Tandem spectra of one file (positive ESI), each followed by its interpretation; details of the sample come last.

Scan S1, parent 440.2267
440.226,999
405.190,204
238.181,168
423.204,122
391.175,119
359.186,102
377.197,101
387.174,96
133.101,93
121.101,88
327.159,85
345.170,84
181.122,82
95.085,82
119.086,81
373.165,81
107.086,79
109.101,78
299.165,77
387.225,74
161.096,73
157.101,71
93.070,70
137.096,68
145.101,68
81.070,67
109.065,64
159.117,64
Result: The ion is C22H34NO8+. Elutes at 482 s.
Annotated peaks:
  81.070: C6H9+
  93.070: C7H9+
  95.085: C7H11+
  107.086: C8H11+
  109.065: C7H9O+
  109.101: C8H13+
  119.086: C9H11+
  121.101: C9H13+
  133.101: C10H13+
  137.096: C9H13O+
  145.101: C11H13+
  157.101: C12H13+
  159.117: C12H15+
  161.096: C11H13O+
  181.122: C11H17O2+
  238.181: C14H24NO2+
  299.165: C19H23O3+
  327.159: C20H23O4+
  345.170: C20H25O5+ (loss of C2H9NO3)
  359.186: C21H27O5+ (loss of CH7NO3)
  373.165: C21H25O6+ (loss of CH9NO2)
  377.197: C21H29O6+ (loss of CH5NO2)
  387.225: C19H33NO7+•
  391.175: C21H27O7+ (loss of CH7NO)
  405.190: C22H29O7+ (loss of H2O + NH3)
  440.226: C22H34NO8+ (precursor)

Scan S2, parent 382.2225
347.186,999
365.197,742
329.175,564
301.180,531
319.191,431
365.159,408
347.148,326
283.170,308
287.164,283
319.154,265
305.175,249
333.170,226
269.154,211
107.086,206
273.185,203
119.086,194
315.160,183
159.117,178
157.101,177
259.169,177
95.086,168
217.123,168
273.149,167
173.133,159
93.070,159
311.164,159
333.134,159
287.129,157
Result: C20H32NO6+; most likely C20H28O6 as [M+NH4]+. No structure assigned. Elutes at 472 s.
Annotated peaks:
  93.070: C7H9+
  95.086: C7H11+
  107.086: C8H11+
  119.086: C9H11+
  157.101: C12H13+
  159.117: C12H15+
  173.133: C13H17+
  217.123: C14H17O2+
  259.169: C17H23O2+
  269.154: C18H21O2+
  273.149: C17H21O3+
  273.185: C18H25O2+
  283.170: C19H23O2+ (loss of CH9NO4)
  287.129: C17H19O4+ (loss of C3H13NO2)
  287.164: C18H23O3+ (loss of C2H9NO3)
  301.180: C19H25O3+ (loss of CH7NO3)
  305.175: C18H25O4+ (loss of C2H7NO2)
  311.164: C20H23O3+ (loss of H9NO3)
  315.160: C19H23O4+ (loss of CH9NO2)
  319.154: C18H23O5+ (loss of C2H9NO)
  319.191: C19H27O4+ (loss of CH5NO2)
  329.175: C20H25O4+ (loss of 2 H2O + NH3)
  333.170: C19H25O5+ (loss of CH7NO)
  347.186: C20H27O5+ (loss of H2O + NH3)
  365.197: C20H29O6+ (loss of NH3)

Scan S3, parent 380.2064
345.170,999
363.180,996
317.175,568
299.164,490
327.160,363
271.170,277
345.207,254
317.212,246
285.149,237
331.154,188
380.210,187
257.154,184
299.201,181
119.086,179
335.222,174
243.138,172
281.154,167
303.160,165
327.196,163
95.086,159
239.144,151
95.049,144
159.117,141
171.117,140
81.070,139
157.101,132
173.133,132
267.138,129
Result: C20H30NO6+; most likely C20H26O6 as [M+NH4]+. No structure assigned. Elutes at 472 s.
Annotated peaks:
  81.070: C6H9+
  95.049: C6H7O+
  95.086: C7H11+
  119.086: C9H11+
  157.101: C12H13+
  159.117: C12H15+
  171.117: C13H15+
  173.133: C13H17+
  243.138: C16H19O2+
  257.154: C17H21O2+
  267.138: C18H19O2+
  271.170: C18H23O2+
  281.154: C19H21O2+ (loss of CH9NO4)
  285.149: C18H21O3+ (loss of C2H9NO3)
  299.164: C19H23O3+ (loss of CH7NO3)
  303.160: C18H23O4+ (loss of C2H7NO2)
  317.175: C19H25O4+ (loss of CH5NO2)
  327.160: C20H23O4+ (loss of 2 H2O + NH3)
  331.154: C19H23O5+ (loss of CH7NO)
  345.170: C20H25O5+ (loss of H2O + NH3)
  363.180: C20H27O6+ (loss of NH3)
  380.210: C20H30NO6+ (precursor)

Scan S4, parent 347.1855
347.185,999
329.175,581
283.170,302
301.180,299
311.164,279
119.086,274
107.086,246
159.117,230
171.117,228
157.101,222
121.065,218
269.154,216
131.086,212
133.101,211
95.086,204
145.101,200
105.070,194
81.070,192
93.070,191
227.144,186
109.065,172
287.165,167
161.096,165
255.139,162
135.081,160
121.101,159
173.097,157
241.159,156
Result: The ion is C20H27O5+. Elutes at 482 s.
Annotated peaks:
  81.070: C6H9+
  93.070: C7H9+
  95.086: C7H11+
  105.070: C8H9+
  107.086: C8H11+
  109.065: C7H9O+
  119.086: C9H11+
  121.065: C8H9O+
  121.101: C9H13+
  131.086: C10H11+
  133.101: C10H13+
  135.081: C9H11O+
  145.101: C11H13+
  157.101: C12H13+
  159.117: C12H15+
  161.096: C11H13O+
  171.117: C13H15+
  173.097: C12H13O+
  227.144: C16H19O+
  241.159: C17H21O+
  255.139: C17H19O2+ (loss of C3H8O3)
  269.154: C18H21O2+ (loss of C2H6O3)
  283.170: C19H23O2+ (loss of CH2O2 + H2O)
  287.165: C18H23O3+ (loss of C2H4O2)
  301.180: C19H25O3+ (loss of CH2O2)
  311.164: C20H23O3+ (loss of 2 H2O)
  329.175: C20H25O4+ (loss of H2O)
  347.185: C20H27O5+ (precursor)

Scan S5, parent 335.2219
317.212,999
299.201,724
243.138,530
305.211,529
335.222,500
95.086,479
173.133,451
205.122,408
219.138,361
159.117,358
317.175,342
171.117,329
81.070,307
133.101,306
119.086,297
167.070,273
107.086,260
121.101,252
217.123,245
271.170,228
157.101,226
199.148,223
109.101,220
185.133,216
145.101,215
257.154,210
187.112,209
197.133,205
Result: The ion is C20H31O4+. Elutes at 473 s.
Annotated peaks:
  81.070: C6H9+
  95.086: C7H11+
  107.086: C8H11+
  109.101: C8H13+
  119.086: C9H11+
  121.101: C9H13+
  133.101: C10H13+
  145.101: C11H13+
  157.101: C12H13+
  159.117: C12H15+
  167.070: C9H11O3+
  171.117: C13H15+
  173.133: C13H17+
  185.133: C14H17+
  187.112: C13H15O+
  199.148: C15H19+
  205.122: C13H17O2+
  217.123: C14H17O2+
  219.138: C14H19O2+
  257.154: C17H21O2+ (loss of C3H10O2)
  271.170: C18H23O2+ (loss of C2H8O2)
  299.201: C20H27O2+ (loss of 2 H2O)
  305.211: C19H29O3+ (loss of CH2O)
  317.212: C20H29O3+ (loss of H2O)
  335.222: C20H31O4+ (precursor)

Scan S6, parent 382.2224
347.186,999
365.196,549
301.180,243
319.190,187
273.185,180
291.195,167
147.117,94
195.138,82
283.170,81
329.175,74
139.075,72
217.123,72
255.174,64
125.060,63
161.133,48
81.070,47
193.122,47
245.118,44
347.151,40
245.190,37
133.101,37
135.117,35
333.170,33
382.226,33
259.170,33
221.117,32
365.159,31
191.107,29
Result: C20H32NO6+; most likely C20H28O6 as [M+NH4]+. No structure assigned. Elutes at 491 s.
Annotated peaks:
  81.070: C6H9+
  125.060: C7H9O2+
  139.075: C8H11O2+
  147.117: C11H15+
  161.133: C12H17+
  193.122: C12H17O2+
  195.138: C12H19O2+
  217.123: C14H17O2+
  255.174: C18H23O+
  273.185: C18H25O2+
  283.170: C19H23O2+ (loss of CH9NO4)
  291.195: C18H27O3+ (loss of C2H5NO3)
  301.180: C19H25O3+ (loss of CH7NO3)
  319.190: C19H27O4+ (loss of CH5NO2)
  329.175: C20H25O4+ (loss of 2 H2O + NH3)
  347.186: C20H27O5+ (loss of H2O + NH3)
  365.196: C20H29O6+ (loss of NH3)
  382.226: C20H32NO6+ (precursor)

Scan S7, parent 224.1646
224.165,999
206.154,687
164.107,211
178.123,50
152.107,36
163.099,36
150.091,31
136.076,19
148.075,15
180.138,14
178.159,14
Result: The ion is C13H22NO2+. Elutes at 489 s.
Annotated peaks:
  150.091: C9H12NO+ (loss of C4H10O)
  152.107: C9H14NO+ (loss of C4H8O)
  164.107: C10H14NO+ (loss of C3H8O)
  178.123: C11H16NO+ (loss of C2H6O)
  206.154: C13H20NO+ (loss of H2O)
  224.165: C13H22NO2+ (precursor)

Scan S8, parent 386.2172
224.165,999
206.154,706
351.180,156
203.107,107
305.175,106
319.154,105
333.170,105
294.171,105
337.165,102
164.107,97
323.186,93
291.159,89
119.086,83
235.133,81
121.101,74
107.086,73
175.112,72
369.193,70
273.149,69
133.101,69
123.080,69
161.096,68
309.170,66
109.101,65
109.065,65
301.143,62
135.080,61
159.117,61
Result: The ion is C19H32NO7+. Elutes at 482 s.
Annotated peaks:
  107.086: C8H11+
  109.065: C7H9O+
  109.101: C8H13+
  119.086: C9H11+
  121.101: C9H13+
  123.080: C8H11O+
  133.101: C10H13+
  135.080: C9H11O+
  159.117: C12H15+
  161.096: C11H13O+
  164.107: C10H14NO+
  175.112: C12H15O+
  203.107: C13H15O2+
  206.154: C13H20NO+
  224.165: C13H22NO2+
  235.133: C14H19O3+
  273.149: C17H21O3+
  291.159: C17H23O4+ (loss of C2H9NO3)
  294.171: C16H24NO4+ (loss of C3H8O3)
  301.143: C18H21O4+ (loss of CH11NO3)
  305.175: C18H25O4+ (loss of CH7NO3)
  309.170: C17H25O5+ (loss of C2H7NO2)
  319.154: C18H23O5+ (loss of CH9NO2)
  323.186: C18H27O5+ (loss of CH5NO2)
  333.170: C19H25O5+ (loss of 2 H2O + NH3)
  337.165: C18H25O6+ (loss of CH7NO)
  351.180: C19H27O6+ (loss of H2O + NH3)

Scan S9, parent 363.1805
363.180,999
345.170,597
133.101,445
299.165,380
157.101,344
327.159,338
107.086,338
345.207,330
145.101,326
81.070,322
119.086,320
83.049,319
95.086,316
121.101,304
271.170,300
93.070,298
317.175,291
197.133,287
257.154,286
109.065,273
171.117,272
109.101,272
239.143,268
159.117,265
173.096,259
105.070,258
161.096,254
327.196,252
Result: The ion is C20H27O6+. Elutes at 485 s.
Annotated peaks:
  81.070: C6H9+
  83.049: C5H7O+
  93.070: C7H9+
  95.086: C7H11+
  105.070: C8H9+
  107.086: C8H11+
  109.065: C7H9O+
  109.101: C8H13+
  119.086: C9H11+
  121.101: C9H13+
  133.101: C10H13+
  145.101: C11H13+
  157.101: C12H13+
  159.117: C12H15+
  161.096: C11H13O+
  171.117: C13H15+
  173.096: C12H13O+
  197.133: C15H17+
  239.143: C17H19O+
  257.154: C17H21O2+
  271.170: C18H23O2+ (loss of C2H4O4)
  299.165: C19H23O3+ (loss of CH2O2 + H2O)
  317.175: C19H25O4+ (loss of CH2O2)
  327.159: C20H23O4+ (loss of 2 H2O)
  345.170: C20H25O5+ (loss of H2O)
  363.180: C20H27O6+ (precursor)

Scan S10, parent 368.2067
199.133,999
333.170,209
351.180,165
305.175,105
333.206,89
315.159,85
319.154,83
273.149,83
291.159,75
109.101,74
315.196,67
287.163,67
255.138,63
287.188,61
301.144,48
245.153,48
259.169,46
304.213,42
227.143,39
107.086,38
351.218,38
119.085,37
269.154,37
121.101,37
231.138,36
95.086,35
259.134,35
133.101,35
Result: C19H30NO6+; most likely C19H26O6 as [M+NH4]+. No structure assigned. Elutes at 473 s.
Annotated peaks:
  109.101: C8H13+
  199.133: C11H19O3+
  245.153: C16H21O2+
  255.138: C17H19O2+
  259.169: C17H23O2+
  273.149: C17H21O3+ (loss of C2H9NO3)
  287.163: C18H23O3+ (loss of CH7NO3)
  291.159: C17H23O4+ (loss of C2H7NO2)
  301.144: C18H21O4+ (loss of CH9NO2)
  305.175: C18H25O4+ (loss of CH5NO2)
  315.159: C19H23O4+ (loss of 2 H2O + NH3)
  319.154: C18H23O5+ (loss of CH7NO)
  333.170: C19H25O5+ (loss of H2O + NH3)
  351.180: C19H27O6+ (loss of NH3)

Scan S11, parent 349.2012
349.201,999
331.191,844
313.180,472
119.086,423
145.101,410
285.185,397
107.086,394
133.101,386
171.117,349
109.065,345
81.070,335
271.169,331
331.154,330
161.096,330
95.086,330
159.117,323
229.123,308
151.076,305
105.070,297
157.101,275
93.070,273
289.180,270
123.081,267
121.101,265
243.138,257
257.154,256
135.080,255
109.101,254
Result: C20H29O5+; most likely C20H28O5 as [M+H]+. No structure assigned. Elutes at 494 s.
Annotated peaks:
  81.070: C6H9+
  93.070: C7H9+
  95.086: C7H11+
  105.070: C8H9+
  107.086: C8H11+
  109.065: C7H9O+
  109.101: C8H13+
  119.086: C9H11+
  121.101: C9H13+
  123.081: C8H11O+
  133.101: C10H13+
  135.080: C9H11O+
  145.101: C11H13+
  151.076: C9H11O2+
  157.101: C12H13+
  159.117: C12H15+
  161.096: C11H13O+
  171.117: C13H15+
  229.123: C15H17O2+
  243.138: C16H19O2+
  257.154: C17H21O2+ (loss of C3H8O3)
  271.169: C18H23O2+ (loss of C2H6O3)
  285.185: C19H25O2+ (loss of CH2O2 + H2O)
  289.180: C18H25O3+ (loss of C2H4O2)
  313.180: C20H25O3+ (loss of 2 H2O)
  331.191: C20H27O4+ (loss of H2O)
  349.201: C20H29O5+ (precursor)

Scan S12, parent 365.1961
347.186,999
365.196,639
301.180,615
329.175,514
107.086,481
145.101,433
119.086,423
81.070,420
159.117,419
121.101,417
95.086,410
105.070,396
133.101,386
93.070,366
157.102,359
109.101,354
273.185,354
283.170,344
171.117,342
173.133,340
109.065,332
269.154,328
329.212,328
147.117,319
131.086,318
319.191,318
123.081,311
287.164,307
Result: The ion is C20H29O6+. Elutes at 492 s.
Annotated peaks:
  81.070: C6H9+
  93.070: C7H9+
  95.086: C7H11+
  105.070: C8H9+
  107.086: C8H11+
  109.065: C7H9O+
  109.101: C8H13+
  119.086: C9H11+
  121.101: C9H13+
  123.081: C8H11O+
  131.086: C10H11+
  133.101: C10H13+
  145.101: C11H13+
  147.117: C11H15+
  157.102: C12H13+
  159.117: C12H15+
  171.117: C13H15+
  173.133: C13H17+
  269.154: C18H21O2+ (loss of C2H8O4)
  273.185: C18H25O2+ (loss of C2H4O4)
  283.170: C19H23O2+ (loss of CH6O4)
  287.164: C18H23O3+ (loss of C2H6O3)
  301.180: C19H25O3+ (loss of CH2O2 + H2O)
  319.191: C19H27O4+ (loss of CH2O2)
  329.175: C20H25O4+ (loss of 2 H2O)
  347.186: C20H27O5+ (loss of H2O)
  365.196: C20H29O6+ (precursor)

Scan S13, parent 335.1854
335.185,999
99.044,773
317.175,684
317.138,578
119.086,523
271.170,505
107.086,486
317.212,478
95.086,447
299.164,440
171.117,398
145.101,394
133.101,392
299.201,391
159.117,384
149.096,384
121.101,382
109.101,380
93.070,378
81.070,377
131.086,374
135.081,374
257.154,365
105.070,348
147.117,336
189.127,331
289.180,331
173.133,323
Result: The ion is C19H27O5+. Elutes at 482 s.
Possible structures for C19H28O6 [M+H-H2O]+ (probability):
  8% CC12CCC3C(COC(=O)C4CC(O)C(O)CC43C)C1CCC(=O)O2
  4% CC12CCC3C(CC(=O)OC4CC(O)C(O)CC43C)C1CCC(=O)O2
  88% not listed
Annotated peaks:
  81.070: C6H9+
  93.070: C7H9+
  95.086: C7H11+
  99.044: C5H7O2+
  105.070: C8H9+
  107.086: C8H11+
  109.101: C8H13+
  119.086: C9H11+
  121.101: C9H13+
  131.086: C10H11+
  133.101: C10H13+
  135.081: C9H11O+
  145.101: C11H13+
  147.117: C11H15+
  149.096: C10H13O+
  159.117: C12H15+
  171.117: C13H15+
  173.133: C13H17+
  189.127: C13H17O+
  257.154: C17H21O2+ (loss of C2H6O3)
  271.170: C18H23O2+ (loss of CH2O2 + H2O)
  289.180: C18H25O3+ (loss of CH2O2)
  299.164: C19H23O3+ (loss of 2 H2O)
  317.175: C19H25O4+ (loss of H2O)
  335.185: C19H27O5+ (precursor)

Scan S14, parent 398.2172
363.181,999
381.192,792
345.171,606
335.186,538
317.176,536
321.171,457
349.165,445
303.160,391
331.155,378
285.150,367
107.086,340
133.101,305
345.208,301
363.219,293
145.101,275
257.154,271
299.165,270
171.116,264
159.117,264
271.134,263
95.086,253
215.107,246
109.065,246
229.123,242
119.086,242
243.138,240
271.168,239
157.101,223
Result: C20H32NO7+; most likely C20H28O7 as [M+NH4]+. No structure assigned. Elutes at 473 s.
Annotated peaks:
  95.086: C7H11+
  107.086: C8H11+
  109.065: C7H9O+
  119.086: C9H11+
  133.101: C10H13+
  145.101: C11H13+
  157.101: C12H13+
  159.117: C12H15+
  171.116: C13H15+
  215.107: C14H15O2+
  257.154: C17H21O2+
  271.134: C17H19O3+
  299.165: C19H23O3+ (loss of CH9NO4)
  303.160: C18H23O4+ (loss of C2H9NO3)
  331.155: C19H23O5+ (loss of CH9NO2)
  335.186: C19H27O5+ (loss of CH5NO2)
  345.171: C20H25O5+ (loss of 2 H2O + NH3)
  349.165: C19H25O6+ (loss of CH7NO)
  363.181: C20H27O6+ (loss of H2O + NH3)

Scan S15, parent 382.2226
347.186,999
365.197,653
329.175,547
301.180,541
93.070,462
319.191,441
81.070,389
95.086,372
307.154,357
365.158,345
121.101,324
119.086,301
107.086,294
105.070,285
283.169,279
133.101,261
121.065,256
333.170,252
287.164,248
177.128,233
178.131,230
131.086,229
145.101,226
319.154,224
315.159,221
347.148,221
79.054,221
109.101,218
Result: C20H32NO6+; most likely C20H28O6 as [M+NH4]+. No structure assigned. Elutes at 479 s.
Annotated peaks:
  79.054: C6H7+
  81.070: C6H9+
  93.070: C7H9+
  95.086: C7H11+
  105.070: C8H9+
  107.086: C8H11+
  109.101: C8H13+
  119.086: C9H11+
  121.065: C8H9O+
  121.101: C9H13+
  131.086: C10H11+
  133.101: C10H13+
  145.101: C11H13+
  177.128: C12H17O+
  283.169: C19H23O2+ (loss of CH9NO4)
  287.164: C18H23O3+ (loss of C2H9NO3)
  301.180: C19H25O3+ (loss of CH7NO3)
  307.154: C17H23O5+ (loss of C3H9NO)
  315.159: C19H23O4+ (loss of CH9NO2)
  319.154: C18H23O5+ (loss of C2H9NO)
  319.191: C19H27O4+ (loss of CH5NO2)
  329.175: C20H25O4+ (loss of 2 H2O + NH3)
  333.170: C19H25O5+ (loss of CH7NO)
  347.186: C20H27O5+ (loss of H2O + NH3)
  365.197: C20H29O6+ (loss of NH3)

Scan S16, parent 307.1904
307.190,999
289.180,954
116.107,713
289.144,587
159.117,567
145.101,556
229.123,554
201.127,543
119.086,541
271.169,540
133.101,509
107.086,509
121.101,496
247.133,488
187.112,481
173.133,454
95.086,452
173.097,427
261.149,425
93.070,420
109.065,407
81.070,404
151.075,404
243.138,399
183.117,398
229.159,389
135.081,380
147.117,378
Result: The ion is C18H27O4+. Elutes at 475 s.
Annotated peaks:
  81.070: C6H9+
  93.070: C7H9+
  95.086: C7H11+
  107.086: C8H11+
  109.065: C7H9O+
  119.086: C9H11+
  121.101: C9H13+
  133.101: C10H13+
  135.081: C9H11O+
  145.101: C11H13+
  147.117: C11H15+
  151.075: C9H11O2+
  159.117: C12H15+
  173.097: C12H13O+
  173.133: C13H17+
  187.112: C13H15O+
  201.127: C14H17O+
  229.123: C15H17O2+ (loss of C3H10O2)
  229.159: C16H21O+ (loss of C2H6O3)
  243.138: C16H19O2+ (loss of C2H8O2)
  247.133: C15H19O3+ (loss of C3H8O)
  261.149: C16H21O3+ (loss of C2H6O)
  271.169: C18H23O2+ (loss of 2 H2O)
  289.180: C18H25O3+ (loss of H2O)
  307.190: C18H27O4+ (precursor)

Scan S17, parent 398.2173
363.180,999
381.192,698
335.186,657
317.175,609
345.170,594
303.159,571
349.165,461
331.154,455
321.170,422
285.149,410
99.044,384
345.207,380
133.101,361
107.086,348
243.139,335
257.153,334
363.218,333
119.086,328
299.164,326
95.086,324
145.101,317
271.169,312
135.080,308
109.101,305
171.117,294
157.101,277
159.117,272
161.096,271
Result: C20H32NO7+; most likely C20H28O7 as [M+NH4]+. No structure assigned. Elutes at 487 s.
Annotated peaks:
  95.086: C7H11+
  99.044: C5H7O2+
  107.086: C8H11+
  109.101: C8H13+
  119.086: C9H11+
  133.101: C10H13+
  135.080: C9H11O+
  145.101: C11H13+
  157.101: C12H13+
  159.117: C12H15+
  161.096: C11H13O+
  171.117: C13H15+
  257.153: C17H21O2+
  271.169: C18H23O2+
  285.149: C18H21O3+
  299.164: C19H23O3+ (loss of CH9NO4)
  303.159: C18H23O4+ (loss of C2H9NO3)
  317.175: C19H25O4+ (loss of CH7NO3)
  321.170: C18H25O5+ (loss of C2H7NO2)
  331.154: C19H23O5+ (loss of CH9NO2)
  335.186: C19H27O5+ (loss of CH5NO2)
  345.170: C20H25O5+ (loss of 2 H2O + NH3)
  349.165: C19H25O6+ (loss of CH7NO)
  363.180: C20H27O6+ (loss of H2O + NH3)
  381.192: C20H29O7+ (loss of NH3)

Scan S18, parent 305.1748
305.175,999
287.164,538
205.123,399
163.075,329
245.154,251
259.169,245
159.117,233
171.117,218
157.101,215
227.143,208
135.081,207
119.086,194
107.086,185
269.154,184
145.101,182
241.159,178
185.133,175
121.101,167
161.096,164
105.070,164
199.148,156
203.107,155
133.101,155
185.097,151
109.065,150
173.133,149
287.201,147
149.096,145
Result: The ion is C18H25O4+. Elutes at 488 s.
Annotated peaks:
  105.070: C8H9+
  107.086: C8H11+
  109.065: C7H9O+
  119.086: C9H11+
  121.101: C9H13+
  133.101: C10H13+
  135.081: C9H11O+
  145.101: C11H13+
  149.096: C10H13O+
  157.101: C12H13+
  159.117: C12H15+
  161.096: C11H13O+
  163.075: C10H11O2+
  171.117: C13H15+
  173.133: C13H17+
  185.097: C13H13O+
  185.133: C14H17+
  199.148: C15H19+
  203.107: C13H15O2+
  205.123: C13H17O2+
  227.143: C16H19O+ (loss of C2H6O3)
  241.159: C17H21O+ (loss of CH2O2 + H2O)
  245.154: C16H21O2+ (loss of C2H4O2)
  259.169: C17H23O2+ (loss of CH2O2)
  269.154: C18H21O2+ (loss of 2 H2O)
  287.164: C18H23O3+ (loss of H2O)
  305.175: C18H25O4+ (precursor)

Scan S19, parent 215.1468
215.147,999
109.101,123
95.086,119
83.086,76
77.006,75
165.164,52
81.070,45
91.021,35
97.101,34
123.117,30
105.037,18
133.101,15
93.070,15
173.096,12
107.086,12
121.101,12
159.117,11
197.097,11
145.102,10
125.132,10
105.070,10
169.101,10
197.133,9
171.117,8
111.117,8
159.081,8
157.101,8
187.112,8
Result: C12H23OS+; most likely C12H22OS as [M+H]+. No structure assigned. Elutes at 485 s.
Annotated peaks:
  77.006: C2H5OS+
  81.070: C6H9+
  83.086: C6H11+
  91.021: C3H7OS+
  93.070: C7H9+
  95.086: C7H11+
  97.101: C7H13+
  105.037: C4H9OS+
  105.070: C8H9+
  107.086: C8H11+
  109.101: C8H13+
  111.117: C8H15+
  121.101: C9H13+ (loss of C3H10OS)
  123.117: C9H15+ (loss of C3H8OS)
  125.132: C9H17+ (loss of C3H6OS)
  133.101: C10H13+ (loss of C2H10OS)
  165.164: C12H21+ (loss of H2OS)
  215.147: C12H23OS+ (precursor)

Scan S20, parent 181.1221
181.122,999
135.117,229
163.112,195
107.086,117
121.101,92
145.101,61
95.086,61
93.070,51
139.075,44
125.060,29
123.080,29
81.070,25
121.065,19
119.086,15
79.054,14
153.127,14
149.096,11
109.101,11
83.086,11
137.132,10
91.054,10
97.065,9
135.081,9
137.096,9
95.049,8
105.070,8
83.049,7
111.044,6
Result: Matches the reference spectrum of Dihydroactinidiolide. Formula C11H16O2, ion [M+H]+, structure CC1(C)CCCC2(C)OC(=O)C=C12. Compound class: Organoheterocyclic compounds / Benzofurans. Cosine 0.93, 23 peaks. Elutes at 478 s.
Annotated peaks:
  79.054: C6H7+
  81.070: C6H9+
  83.086: C6H11+ (loss of C5H6O2)
  91.054: C7H7+ (loss of C4H10O2)
  93.070: C7H9+ (loss of C4H8O2)
  95.086: C7H11+ (loss of C4H6O2)
  97.065: C6H9O+ (loss of C5H8O)
  105.070: C8H9+ (loss of C3H8O2)
  107.086: C8H11+ (loss of C3H6O2)
  109.101: C8H13+ (loss of C3H4O2)
  111.044: C6H7O2+ (loss of C5H10)
  119.086: C9H11+ (loss of C2H6O2)
  121.065: C8H9O+ (loss of C3H8O)
  121.101: C9H13+ (loss of C2H4O2)
  123.080: C8H11O+ (loss of C3H6O)
  125.060: C7H9O2+ (loss of C4H8)
  135.117: C10H15+ (loss of CH2O2)
  137.132: C10H17+ (loss of CO2)
  139.075: C8H11O2+ (loss of C3H6)
  145.101: C11H13+ (loss of 2 H2O)
  153.127: C10H17O+ (loss of CO)
  163.112: C11H15O+ (loss of H2O)
  181.122: C11H17O2+ (precursor)

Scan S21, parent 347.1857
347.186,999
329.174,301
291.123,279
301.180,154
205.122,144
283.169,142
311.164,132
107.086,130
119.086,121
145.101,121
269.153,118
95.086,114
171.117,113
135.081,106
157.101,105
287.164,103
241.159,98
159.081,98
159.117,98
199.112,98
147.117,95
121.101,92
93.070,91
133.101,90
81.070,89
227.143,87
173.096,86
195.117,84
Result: The ion is C20H27O5+. Elutes at 489 s.
Annotated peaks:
  81.070: C6H9+
  93.070: C7H9+
  95.086: C7H11+
  107.086: C8H11+
  119.086: C9H11+
  121.101: C9H13+
  133.101: C10H13+
  135.081: C9H11O+
  145.101: C11H13+
  147.117: C11H15+
  157.101: C12H13+
  159.081: C11H11O+
  159.117: C12H15+
  171.117: C13H15+
  173.096: C12H13O+
  195.117: C15H15+
  199.112: C14H15O+
  205.122: C13H17O2+
  227.143: C16H19O+
  241.159: C17H21O+
  269.153: C18H21O2+ (loss of C2H6O3)
  283.169: C19H23O2+ (loss of CH2O2 + H2O)
  287.164: C18H23O3+ (loss of C2H4O2)
  291.123: C16H19O5+ (loss of C4H8)
  301.180: C19H25O3+ (loss of CH2O2)
  311.164: C20H23O3+ (loss of 2 H2O)
  329.174: C20H25O4+ (loss of H2O)
  347.186: C20H27O5+ (precursor)

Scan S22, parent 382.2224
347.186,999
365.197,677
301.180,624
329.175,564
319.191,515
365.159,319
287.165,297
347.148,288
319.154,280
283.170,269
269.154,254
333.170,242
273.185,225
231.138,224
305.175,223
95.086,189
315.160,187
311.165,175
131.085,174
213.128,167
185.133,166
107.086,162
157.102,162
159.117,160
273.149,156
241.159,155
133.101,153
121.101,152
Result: C20H32NO6+; most likely C20H28O6 as [M+NH4]+. No structure assigned. Elutes at 485 s.
Annotated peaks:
  95.086: C7H11+
  107.086: C8H11+
  121.101: C9H13+
  131.085: C10H11+
  133.101: C10H13+
  157.102: C12H13+
  159.117: C12H15+
  185.133: C14H17+
  231.138: C15H19O2+
  241.159: C17H21O+
  269.154: C18H21O2+
  273.149: C17H21O3+
  273.185: C18H25O2+
  283.170: C19H23O2+ (loss of CH9NO4)
  287.165: C18H23O3+ (loss of C2H9NO3)
  301.180: C19H25O3+ (loss of CH7NO3)
  305.175: C18H25O4+ (loss of C2H7NO2)
  311.165: C20H23O3+ (loss of H9NO3)
  315.160: C19H23O4+ (loss of CH9NO2)
  319.154: C18H23O5+ (loss of C2H9NO)
  319.191: C19H27O4+ (loss of CH5NO2)
  329.175: C20H25O4+ (loss of 2 H2O + NH3)
  333.170: C19H25O5+ (loss of CH7NO)
  347.186: C20H27O5+ (loss of H2O + NH3)
  365.197: C20H29O6+ (loss of NH3)

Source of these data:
Source given for the study: environmental samples
MS platform: Q Exactive
Study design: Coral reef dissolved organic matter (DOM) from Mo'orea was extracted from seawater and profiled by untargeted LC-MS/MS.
Method: Q Exactive LC-MS/MS, PPL extract
Setting: coral reef, Mo'orea
Material: seawater DOM (PPL extract)
Title: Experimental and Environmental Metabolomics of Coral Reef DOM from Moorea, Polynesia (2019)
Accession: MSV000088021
